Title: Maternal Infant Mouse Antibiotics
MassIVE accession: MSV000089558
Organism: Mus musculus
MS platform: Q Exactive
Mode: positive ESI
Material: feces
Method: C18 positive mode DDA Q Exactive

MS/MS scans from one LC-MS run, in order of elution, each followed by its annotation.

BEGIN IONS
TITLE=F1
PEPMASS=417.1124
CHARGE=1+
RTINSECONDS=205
320.1287 3
257.0118 11 C10H9O6S+
178.0582 10
177.0549 100 C10H9O3+
161.1076 3
146.0321 3
145.0843 5
145.0287 30 C9H5O2+
144.0811 51 C10H10N+
117.0336 2
106.0501 6 C3H8NO3+
END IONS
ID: C20H21N2O6S+; most likely C20H20N2O6S as [M+H]+. No structure assigned.
Chance of each structure for C20H20N2O6S [M+H]+: 0.22 COc1cc(C=CC(=O)NCCc2c[nH]c3ccccc23)ccc1OS(=O)(=O)O (in silico); 0.78 none of these

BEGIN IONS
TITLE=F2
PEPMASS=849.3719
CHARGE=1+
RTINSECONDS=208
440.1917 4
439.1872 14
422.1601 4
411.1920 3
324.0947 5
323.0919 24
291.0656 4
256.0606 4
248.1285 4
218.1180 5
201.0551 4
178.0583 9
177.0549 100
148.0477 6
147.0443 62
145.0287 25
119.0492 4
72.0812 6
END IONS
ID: Unassigned.

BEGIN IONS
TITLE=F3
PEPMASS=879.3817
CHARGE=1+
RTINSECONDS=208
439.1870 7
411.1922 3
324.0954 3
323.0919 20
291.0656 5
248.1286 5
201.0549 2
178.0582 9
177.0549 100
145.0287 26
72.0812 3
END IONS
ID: Unknown.

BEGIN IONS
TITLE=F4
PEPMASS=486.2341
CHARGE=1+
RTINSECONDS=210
293.1750 13 C17H25O4+
276.1681 16
275.1646 88 C17H23O3+
273.2218 39 C19H29O+
257.1541 31 C17H21O2+
255.2113 19 C19H27+
247.1697 12 C16H23O2+
189.0913 14 C12H13O2+
178.0947 10
177.0913 100 C11H13O2+
163.0757 14 C10H11O2+
161.0601 12 C10H9O2+
149.0601 11 C9H9O2+
147.1171 12 C11H15+
141.0185 24 C6H5O4+
137.0600 21 C8H9O2+
111.0807 20 C7H11O+
85.0286 13 C4H5O2+
END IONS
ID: C23H36NO10+; most likely C23H32O10 as [M+NH4]+. No structure assigned.

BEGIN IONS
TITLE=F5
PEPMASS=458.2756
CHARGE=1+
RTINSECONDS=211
327.2367 5
326.2332 28 C18H32NO4+
309.2260 8
308.2226 35 C18H30NO3+
280.2278 6 C17H30NO2+
262.2170 15 C17H28NO+
177.1277 17 C12H17O+
149.1328 15 C11H17+
148.0607 8 C5H10NO4+
135.1171 17 C10H15+
133.1013 8 C10H13+
132.1022 93 C6H14NO2+
130.0502 8 C5H8NO3+
128.1073 7 C7H14NO+
107.0857 7 C8H11+
93.0701 10 C7H9+
86.0967 100 C5H12N+
81.0702 6 C6H9+
END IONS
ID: Composition C23H40NO8+; not identified further.

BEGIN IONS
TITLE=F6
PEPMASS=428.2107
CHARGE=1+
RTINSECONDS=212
341.1700 7
277.2166 4
276.1269 9 C12H22NO4S+
166.0947 11
165.0914 100 C10H13O2+
151.1122 3
147.1172 3
137.0964 3
133.1013 3
126.0222 6 C2H8NO3S+
123.1170 5 C9H15+
121.1015 3
109.1014 4 C8H13+
107.0858 4
95.0858 4
85.0287 4 C4H5O2+
81.0702 5 C6H9+
67.0547 3
END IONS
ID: Composition C21H34NO6S+; not identified further.

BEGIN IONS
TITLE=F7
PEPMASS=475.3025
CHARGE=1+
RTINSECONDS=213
327.2366 16
326.2332 74 C18H32NO4+
309.2258 14
308.2225 74 C18H30NO3+
280.2276 8 C17H30NO2+
262.2169 21 C17H28NO+
177.1277 20 C12H17O+
159.1172 5 C12H15+
149.1328 16 C11H17+
135.1171 19 C10H15+
133.1013 10 C10H13+
132.1022 100 C6H14NO2+
128.1072 7 C7H14NO+
107.0857 7 C8H11+
95.0857 6 C7H11+
93.0701 8 C7H9+
86.0967 91 C5H12N+
81.0701 6 C6H9+
END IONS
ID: C23H43N2O8+; most likely C23H39NO8 as [M+NH4]+. No structure assigned.
Chance of each structure for C23H39NO8 [M+NH4]+: 0.10 CCC=CCC1C(CC(=O)NC(C(=O)O)C(C)CC)CCC1OC1OCC(O)C(O)C1O (in silico); 0.90 none of these

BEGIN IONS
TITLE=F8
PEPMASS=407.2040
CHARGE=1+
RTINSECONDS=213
407.2039 8 precursor
359.2006 21 C17H31N2O4S+ loss of CH4S
302.1613 12 C15H28NOS2+
291.1957 6 C18H27O3+
255.1613 7
254.1577 40 C14H24NOS+
220.0910 10
219.0876 83 C10H19OS2+
206.1541 8 C13H20NO+
189.1236 21 C8H17N2O3+
172.0875 6
171.0841 56 C9H15OS+
130.0866 7 C6H12NO2+
129.1024 25 C6H13N2O+
124.0840 9
123.0806 100 C8H11O+
95.0857 19 C7H11+
84.0810 72 C5H10N+
END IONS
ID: C18H35N2O4S2+; most likely C18H34N2O4S2 as [M+H]+. No structure assigned.
Chance of each structure for C18H34N2O4S2 [M+H]+: 0.12 CSCCC(CCCCC(=O)NCCCCC(NC(C)=O)C(=O)O)SC (in silico); 0.88 none of these

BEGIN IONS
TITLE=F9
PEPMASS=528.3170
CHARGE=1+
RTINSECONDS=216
335.2585 20 C21H35O3+
318.2514 17
317.2480 69 C21H33O2+
300.2408 21
299.2374 100 C21H31O+
282.2301 10
281.2268 50 C21H29+
271.2060 21 C19H27O+
225.1642 6 C17H21+
211.1484 5 C16H19+
197.0811 8 C10H13O4+
161.1328 5 C12H17+
159.1171 5 C12H15+
147.1171 7 C11H15+
141.0184 12 C6H5O4+
135.1170 5 C10H15+
111.0806 27 C7H11O+
85.0650 11 C5H9O+
END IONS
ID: C27H46NO9+; most likely C27H42O9 as [M+NH4]+. No structure assigned.
Chance of each structure for C27H42O9 [M+NH4]+: 0.10 17alpha-hydroxypregnanolone glucuronide, CC(=O)C1(O)CCC2C3CCC4CC(OC5OC(C(=O)O)C(O)C(O)C5O)CCC4(C)C3CCC21C; 0.90 none of these

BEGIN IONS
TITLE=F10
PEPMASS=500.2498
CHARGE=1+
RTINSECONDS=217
307.1910 6 C18H27O4+
290.1837 9
289.1803 44 C18H25O3+
272.1731 3
271.1697 14 C18H23O2+
261.1856 3
217.0864 3
203.1068 4 C13H15O2+
192.1102 4
191.1069 35 C12H15O2+
177.0913 5 C11H13O2+
175.0757 12 C11H11O2+
163.0757 7 C10H11O2+
152.0790 9
151.0757 100 C9H11O2+
141.0185 16 C6H5O4+
108.0480 9
85.0286 5 C4H5O2+
END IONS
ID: C24H38NO10+; most likely C24H34O10 as [M+NH4]+. No structure assigned.

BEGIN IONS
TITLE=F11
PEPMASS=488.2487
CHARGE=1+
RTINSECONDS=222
343.1910 4 C21H27O4+
301.1803 7
296.1943 9
295.1909 53 C17H27O4+
278.1837 19
277.1803 100 C17H25O3+
249.1853 5 C16H25O2+
163.0757 11 C10H11O2+
149.0600 4
147.0444 8 C9H7O2+
141.0184 3
124.0477 5
123.0443 67 C7H7O2+
116.0708 63
86.0967 57
85.0286 6 C4H5O2+
70.0656 13
69.0703 4 C5H9+
END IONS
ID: Composition C23H38NO10+; not identified further.

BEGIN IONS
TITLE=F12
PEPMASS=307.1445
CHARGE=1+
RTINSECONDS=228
262.2174 10
253.2166 11
217.1954 13
177.1277 15
149.1328 15
147.0443 100 C9H7O2+
135.1171 26
133.1015 16 C10H13+
132.1022 45
121.1014 12 C9H13+
109.1015 20 C8H13+
107.0857 14 C8H11+
97.1014 10 C7H13+
95.0857 17 C7H11+
93.0701 21 C7H9+
86.0967 73 C5H12N+
81.0702 13 C6H9+
69.0703 15 C5H9+
END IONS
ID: C19H19N2O2+; most likely C19H18N2O2 as [M+H]+. No structure assigned.

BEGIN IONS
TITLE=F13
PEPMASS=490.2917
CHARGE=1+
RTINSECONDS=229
473.3018 4
262.1442 12 C15H20NO3+
255.1707 4
235.1529 4
234.1493 33 C14H20NO2+
229.1552 9 C11H21N2O3+
166.1592 3
130.0866 5 C6H12NO2+
128.0707 3
116.0708 29 C5H10NO2+
107.0857 2
95.0857 2
87.1000 4
86.0967 100 C5H12N+
84.0810 13 C5H10N+
81.0702 3
70.0655 6 C4H8N+
69.0703 5 C5H9+
END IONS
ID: C26H40N3O6+; most likely C26H39N3O6 as [M+H]+. No structure assigned.

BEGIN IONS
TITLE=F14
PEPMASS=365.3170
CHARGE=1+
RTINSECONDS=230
365.3170 100 precursor
349.2943 13
348.2904 58 C22H38NO2+ loss of NH3
346.2934 7
330.2795 7 C22H36NO+ loss of H2O + NH3
133.1013 8 C10H13+
121.1014 11 C9H13+
109.1013 9 C8H13+
107.0856 9 C8H11+
105.0700 7 C8H9+
95.0857 15 C7H11+
93.0700 9 C7H9+
81.0702 18 C6H9+
79.0545 8 C6H7+
73.0845 8
72.0812 100 C4H10N+
70.0656 29 C4H8N+
67.0547 13 C5H7+
END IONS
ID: Composition C22H41N2O2+; not identified further.

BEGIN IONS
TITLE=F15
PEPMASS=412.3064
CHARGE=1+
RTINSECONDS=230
412.3066 3 precursor
360.2619 8
359.2587 32 C23H35O3+ loss of 2 H2O + NH3
342.2515 24
341.2482 100 C23H33O2+ loss of H9NO3
323.2376 11 C23H31O+ loss of H11NO4
281.2268 6 C21H29+
231.1383 4
213.1641 6 C16H21+
213.1277 5 C15H17O+
199.1485 3
171.1171 5 C13H15+
159.1172 6 C12H15+
130.0501 6
118.0864 12
107.0857 4 C8H11+
95.0857 3
81.0701 4
END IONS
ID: Composition C23H42NO5+; not identified further.

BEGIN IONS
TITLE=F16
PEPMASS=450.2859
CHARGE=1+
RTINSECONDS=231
450.2859 46 precursor
169.1016 9 C13H13+
165.0912 10 C10H13O2+
159.1171 14 C12H15+
144.1021 12 C7H14NO2+
133.1015 19 C10H13+
131.0859 11 C10H11+
119.0857 18 C9H11+
107.0857 13 C8H11+
105.0700 14 C8H9+
95.0857 16 C7H11+
93.0700 18 C7H9+
91.0544 11 C7H7+
85.0287 100 C4H5O2+
81.0702 25 C6H9+
79.0546 13 C6H7+
67.0547 10 C5H7+
60.0813 21 C3H10N+
END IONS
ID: Composition C25H40NO6+; not identified further.

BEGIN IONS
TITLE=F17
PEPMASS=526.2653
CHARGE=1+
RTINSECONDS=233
333.2068 9 C20H29O4+
315.1962 14 C20H27O3+
217.0864 7 C13H13O3+
205.1227 9 C13H17O2+
195.1382 6 C12H19O2+
192.1104 6
191.1070 41 C12H15O2+
184.0737 4
177.0913 5 C11H13O2+
175.1122 5 C12H15O+
175.0757 9 C11H11O2+
165.0916 5 C10H13O2+
152.0789 10
151.0757 100 C9H11O2+
141.0185 7 C6H5O4+
135.1171 4
109.1016 4 C8H13+
104.1073 5
END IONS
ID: C26H40NO10+; most likely C26H36O10 as [M+NH4]+. No structure assigned.

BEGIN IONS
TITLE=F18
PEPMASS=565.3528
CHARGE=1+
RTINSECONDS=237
565.3525 11 precursor
440.3365 17 C25H46NO5+
315.2539 6 C18H35O4+
154.0865 6 C8H12NO2+
144.1023 18 C7H14NO2+
135.1172 6 C10H15+
126.0222 70 C2H8NO3S+
121.1014 9 C9H13+
116.0707 11 C5H10NO2+
109.1014 10 C8H13+
97.1014 9 C7H13+
95.0856 14 C7H11+
93.0701 6 C7H9+
85.0287 100 C4H5O2+
83.0857 5 C6H11+
81.0702 10 C6H9+
69.0703 6 C5H9+
60.0813 25 C3H10N+
END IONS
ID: C27H53N2O8S+; most likely C27H52N2O8S as [M+H]+. No structure assigned. Likely class: Fatty Acyls.
Chance of each structure for C27H52N2O8S [M+H]+: 0.22 C[N+](C)(C)CC(CC(=O)[O-])OC(=O)CCCCCCCCCCCCCCCCC(=O)NCCS(=O)(=O)O (in silico); 0.78 none of these

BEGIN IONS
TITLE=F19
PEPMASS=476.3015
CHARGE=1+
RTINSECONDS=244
476.3015 33 precursor
159.1172 9 C12H15+
145.1013 9 C11H13+
144.1022 11 C7H14NO2+
133.1015 9 C10H13+
131.0858 12 C10H11+
121.1014 6 C9H13+
119.0857 13 C9H11+
117.0702 9 C9H9+
107.0858 8 C8H11+
105.0701 13 C8H9+
93.0701 13 C7H9+
91.0544 17 C7H7+
85.0287 100 C4H5O2+
81.0702 11 C6H9+
79.0545 15 C6H7+
67.0547 6 C5H7+
60.0813 33 C3H10N+
END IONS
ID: Composition C27H42NO6+; not identified further.

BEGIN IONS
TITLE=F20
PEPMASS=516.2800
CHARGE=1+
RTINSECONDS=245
383.2951 4
381.2072 4 C24H29O4+
329.2115 7
324.2256 9
323.2222 38 C19H31O4+
306.2149 21
305.2116 100 C19H29O3+
277.2166 5 C18H29O2+
163.0757 6 C10H11O2+
149.0602 3
147.0443 11 C9H7O2+
141.0186 3
137.0605 3
124.0476 7
123.0443 81 C7H7O2+
95.0857 4 C7H11+
85.0287 4 C4H5O2+
81.0702 4
END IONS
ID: C25H42NO10+; most likely C25H38O10 as [M+NH4]+. No structure assigned.

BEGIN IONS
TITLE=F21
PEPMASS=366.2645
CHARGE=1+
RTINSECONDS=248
366.2646 43 precursor
187.1484 4 C14H19+
163.1484 4 C12H19+
157.0498 4
145.1013 3
144.1022 4
121.1014 9 C9H13+
109.1014 6 C8H13+
107.0857 5 C8H11+
95.0857 9 C7H11+
93.0701 6 C7H9+
86.0320 4
85.0287 100 C4H5O2+
81.0702 8 C6H9+
79.0546 4
72.0812 7 C4H10N+
67.0547 7 C5H7+
60.0813 19 C3H10N+
END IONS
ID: Composition C21H36NO4+; not identified further. Likely class: Fatty Acyls.

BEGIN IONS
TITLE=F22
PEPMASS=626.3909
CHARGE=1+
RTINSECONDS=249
434.3355 13
433.3321 44 C27H45O4+
415.3214 23 C27H43O3+
397.3109 10 C27H41O2+
299.2373 9 C21H31O+
271.2062 30 C19H27O+
269.1905 21 C19H25O+
253.1955 10 C19H25+
145.1226 10 C8H17O2+
133.1014 9 C10H13+
127.1120 21 C8H15O+
110.1047 6
109.1014 100 C8H13+
99.0806 6 C6H11O+
97.0650 10 C6H9O+
95.0857 9 C7H11+
81.0702 41 C6H9+
67.0547 8 C5H7+
END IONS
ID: C33H56NO10+; most likely C33H52O10 as [M+NH4]+. No structure assigned. Likely class: Steroids and steroid derivatives.

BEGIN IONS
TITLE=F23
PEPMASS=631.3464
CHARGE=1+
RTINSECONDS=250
456.3169 29
455.3142 100 C27H44NaO4+
401.3414 9 C27H45O2+
384.3350 15
383.3308 22 C27H43O+
327.2686 8 C23H35O+
283.2423 9 C21H31+
199.0217 32 C6H8NaO6+
165.0917 24 C10H13O2+
159.0289 9 C6H7O5+
149.1328 10 C11H17+
147.1170 10 C11H15+
141.0186 32 C6H5O4+
133.1016 8 C10H13+
121.1015 13 C9H13+
109.1014 13 C8H13+
107.0858 9 C8H11+
81.0702 20 C6H9+
END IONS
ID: C33H52NaO10+; most likely C33H52O10 as [M+Na]+. No structure assigned.

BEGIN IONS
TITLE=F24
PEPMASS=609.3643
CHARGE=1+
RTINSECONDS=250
434.3354 9
433.3319 33 C27H45O4+
415.3215 15 C27H43O3+
397.3104 6 C27H41O2+
271.2062 23 C19H27O+
269.1904 16 C19H25O+
253.1956 9 C19H25+
145.1226 9 C8H17O2+
133.1015 6 C10H13+
127.1120 20 C8H15O+
110.1048 8
109.1014 100 C8H13+
97.0650 8 C6H9O+
95.0857 9 C7H11+
81.0702 39 C6H9+
69.0703 6 C5H9+
67.0547 8 C5H7+
57.0705 6 C4H9+
END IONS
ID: Composition C33H53O10+; not identified further. Likely class: Steroids and steroid derivatives.

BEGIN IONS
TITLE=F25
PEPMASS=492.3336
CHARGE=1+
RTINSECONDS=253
492.3329 23 precursor
331.2279 12
189.1274 7
163.0756 17 C10H11O2+
149.0601 8 C9H9O2+
144.1021 6 C7H14NO2+
123.0808 8
123.0443 33 C7H7O2+
121.1014 6 C9H13+
119.0857 6 C9H11+
109.1014 8 C8H13+
95.0857 12 C7H11+
85.0287 100 C4H5O2+
83.0858 5 C6H11+
81.0702 16 C6H9+
69.0703 6 C5H9+
67.0548 5 C5H7+
60.0814 27 C3H10N+
END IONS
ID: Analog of CAR 20:4; mass difference +43.9898, +CO2. Formula C28H45NO6, [M+H]+. The link is tentative.

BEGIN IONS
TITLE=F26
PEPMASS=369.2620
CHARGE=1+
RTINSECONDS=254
369.2619 100 precursor
352.3412 4
351.3377 6
335.3152 2
334.3115 7
245.1541 5
109.1013 3 C8H13+
107.0857 3 C8H11+
99.0807 3 C6H11O+
95.0858 7 C7H11+
91.8909 3
85.0287 14 C4H5O2+
81.0702 3 C6H9+
72.0811 6
71.0859 5 C5H11+
69.0703 3 C5H9+
67.0547 2 C5H7+
60.0813 3
END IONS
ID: C19H38NaO5+; most likely C19H38O5 as [M+Na]+. No structure assigned. Another ion of the same compound would help confirm this.

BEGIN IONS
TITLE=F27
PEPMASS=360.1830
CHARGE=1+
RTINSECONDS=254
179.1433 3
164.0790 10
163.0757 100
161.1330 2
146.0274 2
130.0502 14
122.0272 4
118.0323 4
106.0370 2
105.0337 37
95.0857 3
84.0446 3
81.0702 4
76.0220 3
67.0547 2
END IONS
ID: No confident match or formula.

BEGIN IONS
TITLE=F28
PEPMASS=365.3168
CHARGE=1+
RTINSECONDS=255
365.3169 100 precursor
349.3219 12
349.2935 9
348.2903 43 C22H38NO2+ loss of NH3
332.2953 9
133.1014 5 C10H13+
121.1013 4 C9H13+
119.0858 5 C9H11+
109.1014 5 C8H13+
107.0857 4 C8H11+
95.0857 11 C7H11+
93.0701 5 C7H9+
89.1075 7 C4H13N2+
85.0287 9 C4H5O2+
81.0702 9 C6H9+
72.0812 78 C4H10N+
67.0547 7 C5H7+
55.0548 4 C4H7+
END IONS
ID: Composition C22H41N2O2+; not identified further.

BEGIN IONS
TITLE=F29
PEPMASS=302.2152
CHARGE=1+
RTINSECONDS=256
285.1887 20 C16H29O2S+ loss of NH3
207.1748 36 C14H23O+ loss of C2H9NOS
189.1641 59 C14H21+
165.1641 100 C12H21+
149.1330 20 C11H17+
147.1171 16 C11H15+
133.1015 26 C10H13+
123.1171 15 C9H15+
121.1014 19 C9H13+
119.0857 15 C9H11+
109.1014 44 C8H13+
107.0857 17 C8H11+
95.0857 53 C7H11+
93.0701 15 C7H9+
83.0858 24 C6H11+
81.0702 43 C6H9+
69.0703 19 C5H9+
67.0547 21 C5H7+
END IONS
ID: Best ion formula, uncertain: C16H32NO2S+.
